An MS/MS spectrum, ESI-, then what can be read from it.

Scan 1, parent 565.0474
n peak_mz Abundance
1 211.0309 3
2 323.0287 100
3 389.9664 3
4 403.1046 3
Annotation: Uridine diphosphate glucose, O=c1nc(O)ccn1C1OC(COP(=O)(O)OP(=O)(O)OC2OC(CO)C(O)C(O)C2O)C(O)C1O or a close isomer (C15H24N2O17P2, [M-H]-). Likely class: Pyrimidine nucleotides. Confidence 0.97.
Structure candidates for C15H24N2O17P2 [M-H]-, most likely first: Uridine diphosphate glucose, O=c1nc(O)ccn1C1OC(COP(=O)(O)OP(=O)(O)OC2OC(CO)C(O)C(O)C2O)C(O)C1O (0.97) | none of these (0.03)

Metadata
MS platform: LTQ-FT
